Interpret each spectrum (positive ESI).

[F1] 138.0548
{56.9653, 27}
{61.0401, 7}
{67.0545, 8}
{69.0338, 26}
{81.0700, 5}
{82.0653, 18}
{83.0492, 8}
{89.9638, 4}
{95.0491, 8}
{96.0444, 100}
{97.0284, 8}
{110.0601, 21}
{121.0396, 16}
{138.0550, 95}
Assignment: The ion is C7H8NO2+. Confidence 0.97. Retention time: 4.4 min.

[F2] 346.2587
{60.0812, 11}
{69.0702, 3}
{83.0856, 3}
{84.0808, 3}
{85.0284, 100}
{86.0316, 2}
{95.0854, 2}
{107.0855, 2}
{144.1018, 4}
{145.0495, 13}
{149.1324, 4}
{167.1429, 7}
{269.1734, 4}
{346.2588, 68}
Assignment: acylcarnitine; CAR 11:0;O; C18H35NO5; [M+H]+. Retention time: 4.1 min.

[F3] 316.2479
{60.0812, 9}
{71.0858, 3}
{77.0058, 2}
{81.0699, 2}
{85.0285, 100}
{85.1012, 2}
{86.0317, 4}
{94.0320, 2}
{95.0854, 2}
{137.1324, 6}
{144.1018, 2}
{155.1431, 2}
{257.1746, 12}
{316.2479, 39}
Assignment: [M+H]+ of CAR 10:0, C17H33NO4; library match, given at the level the spectrum supports. Branching and the place of the chain on the backbone are not determined. Compound class: acylcarnitine. Retention time: 4.4 min.

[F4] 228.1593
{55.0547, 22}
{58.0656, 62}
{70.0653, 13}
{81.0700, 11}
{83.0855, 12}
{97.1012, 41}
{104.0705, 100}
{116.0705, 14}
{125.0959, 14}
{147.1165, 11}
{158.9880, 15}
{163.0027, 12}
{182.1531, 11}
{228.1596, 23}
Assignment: Ion C12H22NO3+, likely [M+H]+ of C12H21NO3; structure open. Likely class: Carboxylic acids and derivatives. Confidence 0.86. Retention time: 4.2 min.

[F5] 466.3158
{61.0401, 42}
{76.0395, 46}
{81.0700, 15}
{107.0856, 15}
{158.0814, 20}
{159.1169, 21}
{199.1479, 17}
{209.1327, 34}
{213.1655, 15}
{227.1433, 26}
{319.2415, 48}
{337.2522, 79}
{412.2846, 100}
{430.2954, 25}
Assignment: C26H43NO6, seen as [M+H]+. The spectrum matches glycocholic acid, CC12C(O)CC3C(C(O)CC4CC(O)CCC43C)C1CCC2C(C)CCC(O)=NCC(=O)O (MSI level 2). Compound class: Steroids and steroid derivatives. Retention time: 4.0 min.

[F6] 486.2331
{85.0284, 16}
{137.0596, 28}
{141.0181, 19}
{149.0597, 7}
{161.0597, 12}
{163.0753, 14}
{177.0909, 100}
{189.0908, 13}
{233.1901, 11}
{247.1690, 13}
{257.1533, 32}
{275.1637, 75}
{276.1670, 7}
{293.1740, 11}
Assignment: Ion C23H36NO10+, likely [M+NH4]+ of C23H32O10; structure open. Confidence 0.98. Retention time: 4.1 min.

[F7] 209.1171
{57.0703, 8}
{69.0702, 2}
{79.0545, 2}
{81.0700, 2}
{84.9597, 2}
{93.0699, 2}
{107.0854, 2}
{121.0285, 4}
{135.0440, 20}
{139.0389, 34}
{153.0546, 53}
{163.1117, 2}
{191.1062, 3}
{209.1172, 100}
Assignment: The ion is C12H17O3+. Confidence 1.00. Retention time: 4.5 min.

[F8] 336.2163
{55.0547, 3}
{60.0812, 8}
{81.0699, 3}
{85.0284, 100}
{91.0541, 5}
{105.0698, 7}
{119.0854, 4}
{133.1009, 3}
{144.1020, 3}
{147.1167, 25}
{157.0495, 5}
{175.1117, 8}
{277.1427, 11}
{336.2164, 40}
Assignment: The ion is C19H30NO4+. Likely class: Fatty Acyls. Confidence 1.00. Retention time: 4.0 min.

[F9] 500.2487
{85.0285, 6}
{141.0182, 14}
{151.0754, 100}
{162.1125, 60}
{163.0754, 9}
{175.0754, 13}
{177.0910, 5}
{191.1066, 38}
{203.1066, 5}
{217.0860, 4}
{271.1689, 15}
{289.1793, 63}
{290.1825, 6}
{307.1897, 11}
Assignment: The ion is C24H38NO10+. Confidence 0.99. Retention time: 4.3 min.

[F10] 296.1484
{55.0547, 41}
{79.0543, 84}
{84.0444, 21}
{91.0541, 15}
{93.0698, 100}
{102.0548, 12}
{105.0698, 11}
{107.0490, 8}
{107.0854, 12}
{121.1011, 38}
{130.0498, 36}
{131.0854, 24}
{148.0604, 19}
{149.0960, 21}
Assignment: Ion C15H22NO5+, likely [M+H]+ of C15H21NO5; structure open. Likely class: Carboxylic acids and derivatives. Confidence 0.91. Retention time: 4.1 min.

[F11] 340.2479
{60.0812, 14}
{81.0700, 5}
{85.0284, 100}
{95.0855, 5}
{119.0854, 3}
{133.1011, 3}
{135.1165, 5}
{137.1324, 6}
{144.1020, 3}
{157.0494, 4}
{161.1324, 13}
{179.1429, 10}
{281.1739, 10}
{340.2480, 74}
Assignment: Lipid: CAR 12:2 (C19H33NO4, [M+H]+). Double-bond position and branching are not determined. Retention time: 4.5 min.

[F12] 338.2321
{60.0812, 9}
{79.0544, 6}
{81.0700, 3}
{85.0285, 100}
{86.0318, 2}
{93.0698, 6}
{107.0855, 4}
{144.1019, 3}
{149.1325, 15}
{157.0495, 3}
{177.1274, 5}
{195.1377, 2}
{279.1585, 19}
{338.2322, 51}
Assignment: Lipid: CAR 12:3 (C19H31NO4, [M+H]+). Retention time: 4.3 min.

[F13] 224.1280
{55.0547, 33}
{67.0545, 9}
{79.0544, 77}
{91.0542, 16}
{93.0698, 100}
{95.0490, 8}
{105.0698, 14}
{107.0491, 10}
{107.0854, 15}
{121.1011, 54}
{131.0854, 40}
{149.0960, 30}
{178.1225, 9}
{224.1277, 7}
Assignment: The ion is C12H18NO3+. Likely class: Carboxylic acids and derivatives. Confidence 1.00. Retention time: 4.1 min.

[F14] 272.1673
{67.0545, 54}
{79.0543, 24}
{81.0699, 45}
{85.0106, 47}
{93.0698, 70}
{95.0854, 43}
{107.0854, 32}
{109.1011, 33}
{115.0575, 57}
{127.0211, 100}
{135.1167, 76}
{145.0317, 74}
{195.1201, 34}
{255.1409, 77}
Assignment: The ion is C14H26NO2S+. Confidence 0.93. Retention time: 4.1 min.

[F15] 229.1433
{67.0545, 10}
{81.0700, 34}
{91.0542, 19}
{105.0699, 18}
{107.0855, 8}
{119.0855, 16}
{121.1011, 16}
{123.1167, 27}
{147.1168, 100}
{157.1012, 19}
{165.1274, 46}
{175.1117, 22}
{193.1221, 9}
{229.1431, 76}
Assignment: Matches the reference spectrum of FA 12:2;O2: C12H20O4, ion [M+H]+. (fatty acid). Retention time: 4.0 min.

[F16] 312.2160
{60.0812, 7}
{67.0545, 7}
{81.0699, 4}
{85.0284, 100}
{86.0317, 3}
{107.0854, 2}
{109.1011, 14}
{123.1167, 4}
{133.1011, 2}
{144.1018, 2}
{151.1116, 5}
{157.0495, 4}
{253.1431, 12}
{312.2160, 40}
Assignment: [M+H]+ of CAR 10:2, C17H29NO4 (rule-based lipid annotation). Retention time: 3.9 min.

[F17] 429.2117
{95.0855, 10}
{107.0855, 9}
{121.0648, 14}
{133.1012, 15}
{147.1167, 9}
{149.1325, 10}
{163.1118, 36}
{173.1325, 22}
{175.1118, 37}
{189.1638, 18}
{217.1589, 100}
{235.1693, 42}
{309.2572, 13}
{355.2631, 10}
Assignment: Ion C21H33O9+, likely [M+H]+ of C21H32O9; structure open. Confidence 0.97. Retention time: 4.2 min.

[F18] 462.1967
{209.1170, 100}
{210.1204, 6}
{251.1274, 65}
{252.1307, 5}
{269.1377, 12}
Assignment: Ion C20H32NO11+, likely [M+NH4]+ of C20H28O11; structure open. Confidence 0.99. Retention time: 4.5 min.

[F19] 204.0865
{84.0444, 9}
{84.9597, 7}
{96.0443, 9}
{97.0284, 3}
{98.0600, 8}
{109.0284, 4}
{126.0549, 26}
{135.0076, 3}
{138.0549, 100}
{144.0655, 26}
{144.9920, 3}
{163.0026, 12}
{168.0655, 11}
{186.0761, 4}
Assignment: The ion is C8H14NO5+. Likely class: Organooxygen compounds. Confidence 1.00. Retention time: 4.4 min.

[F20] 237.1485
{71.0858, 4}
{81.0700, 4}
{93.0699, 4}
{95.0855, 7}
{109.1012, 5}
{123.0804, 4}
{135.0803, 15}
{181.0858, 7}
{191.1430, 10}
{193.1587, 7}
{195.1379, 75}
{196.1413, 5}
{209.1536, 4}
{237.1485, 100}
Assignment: The ion is C14H21O3+. Confidence 1.00. Retention time: 4.3 min.

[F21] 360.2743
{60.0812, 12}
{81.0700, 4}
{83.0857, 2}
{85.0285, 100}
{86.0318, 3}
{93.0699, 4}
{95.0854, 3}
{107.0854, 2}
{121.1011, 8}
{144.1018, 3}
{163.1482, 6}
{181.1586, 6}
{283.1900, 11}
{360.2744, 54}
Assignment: Level 3: CAR 12:0;O | C19H37NO5 | [M+H]+. Retention time: 4.0 min.

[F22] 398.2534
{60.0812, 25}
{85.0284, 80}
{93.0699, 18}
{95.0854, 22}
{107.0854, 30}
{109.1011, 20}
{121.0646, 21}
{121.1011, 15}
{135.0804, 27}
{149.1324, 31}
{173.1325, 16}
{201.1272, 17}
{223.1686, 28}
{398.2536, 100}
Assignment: [M+H]+ of CAR 14:3;O2, C21H35NO6 (rule-based lipid annotation). The places of the oxygens and of any double bond are not determined. Retention time: 4.0 min.

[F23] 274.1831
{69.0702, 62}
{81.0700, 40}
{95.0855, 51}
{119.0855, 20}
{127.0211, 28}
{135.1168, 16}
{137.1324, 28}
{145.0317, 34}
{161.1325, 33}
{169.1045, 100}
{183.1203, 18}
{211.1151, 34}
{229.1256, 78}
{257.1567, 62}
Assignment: The ion is C14H28NO2S+. Confidence 0.93. Retention time: 4.5 min.

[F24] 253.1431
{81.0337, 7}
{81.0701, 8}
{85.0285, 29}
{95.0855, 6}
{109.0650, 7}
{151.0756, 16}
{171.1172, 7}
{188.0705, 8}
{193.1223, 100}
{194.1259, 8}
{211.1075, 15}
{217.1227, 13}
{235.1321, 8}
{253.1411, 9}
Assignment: Ion C14H21O4+, likely [M+H]+ of C14H20O4; structure open. Confidence 0.84. Retention time: 4.2 min.

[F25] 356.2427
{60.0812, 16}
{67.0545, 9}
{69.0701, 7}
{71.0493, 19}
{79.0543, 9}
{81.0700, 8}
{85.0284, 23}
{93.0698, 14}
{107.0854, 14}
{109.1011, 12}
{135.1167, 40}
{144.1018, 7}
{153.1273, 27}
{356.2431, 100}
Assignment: acylcarnitine; CAR 12:2;O; C19H33NO5; [M+H]+. Retention time: 4.1 min.

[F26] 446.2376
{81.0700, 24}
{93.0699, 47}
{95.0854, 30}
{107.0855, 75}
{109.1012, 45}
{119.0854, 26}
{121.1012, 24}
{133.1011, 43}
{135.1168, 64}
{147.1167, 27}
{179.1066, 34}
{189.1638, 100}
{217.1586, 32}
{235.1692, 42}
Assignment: Ion C21H36NO9+, likely [M+NH4]+ of C21H32O9; structure open. Likely class: Prenol lipids. Confidence 0.96. Retention time: 4.1 min.

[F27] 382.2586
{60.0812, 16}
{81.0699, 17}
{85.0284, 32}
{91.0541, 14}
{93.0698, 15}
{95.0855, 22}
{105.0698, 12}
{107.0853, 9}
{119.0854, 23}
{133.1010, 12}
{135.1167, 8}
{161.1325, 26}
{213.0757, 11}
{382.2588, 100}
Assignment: [M+H]+ of CAR 14:3;O, C21H35NO5 (rule-based lipid annotation). The places of the oxygens and of any double bond are not determined. Retention time: 4.5 min.

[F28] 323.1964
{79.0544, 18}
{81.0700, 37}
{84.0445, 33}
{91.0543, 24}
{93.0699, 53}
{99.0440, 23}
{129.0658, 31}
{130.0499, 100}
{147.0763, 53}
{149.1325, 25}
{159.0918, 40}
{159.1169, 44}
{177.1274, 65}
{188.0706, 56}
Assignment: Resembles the [M+H]+ spectrum of FA 11:2 amide of glutamine (m/z 311.1965); the precursor differs by +C. (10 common, 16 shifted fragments) That gives C17H26N2O4 ([M+H]+). The link is tentative. Retention time: 4.2 min.

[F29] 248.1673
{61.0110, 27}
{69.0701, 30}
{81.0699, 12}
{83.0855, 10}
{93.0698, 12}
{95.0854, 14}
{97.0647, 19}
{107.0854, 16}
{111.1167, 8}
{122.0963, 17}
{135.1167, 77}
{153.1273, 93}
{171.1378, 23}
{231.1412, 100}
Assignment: The ion is C12H26NO2S+. Confidence 0.98. Retention time: 4.1 min.

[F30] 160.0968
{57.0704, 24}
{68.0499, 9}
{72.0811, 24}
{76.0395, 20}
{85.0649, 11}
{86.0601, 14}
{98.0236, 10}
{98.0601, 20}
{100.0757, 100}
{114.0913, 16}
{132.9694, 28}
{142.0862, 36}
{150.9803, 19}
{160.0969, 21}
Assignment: Ion C7H14NO3+, likely [M+H]+ of C7H13NO3; structure open. Confidence 0.99. Retention time: 4.2 min.
Candidates for C7H13NO3 [M+H]+, with the chance of each: 0.07 Gly-C5:0, CCCCC(=O)NCC(=O)O; 0.04 Isovalerylglycine, CC(C)CC(=O)NCC(=O)O; 0.03 2-methylbutyrylglycine, CCC(C)C(=O)NCC(=O)O; 0.86 not listed

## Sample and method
Organism or sample type: Homo sapiens
Acquired on: Q Exactive
Study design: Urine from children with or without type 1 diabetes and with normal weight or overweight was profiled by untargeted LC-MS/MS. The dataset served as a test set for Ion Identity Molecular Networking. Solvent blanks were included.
Material: urine
Clinical group: no diabetes, overweight
Method: C18 RP-UHPLC, positive mode, Q Exactive
Dataset: IIN - Seed Urine Data
Tags: Urine, Diabetes, Human
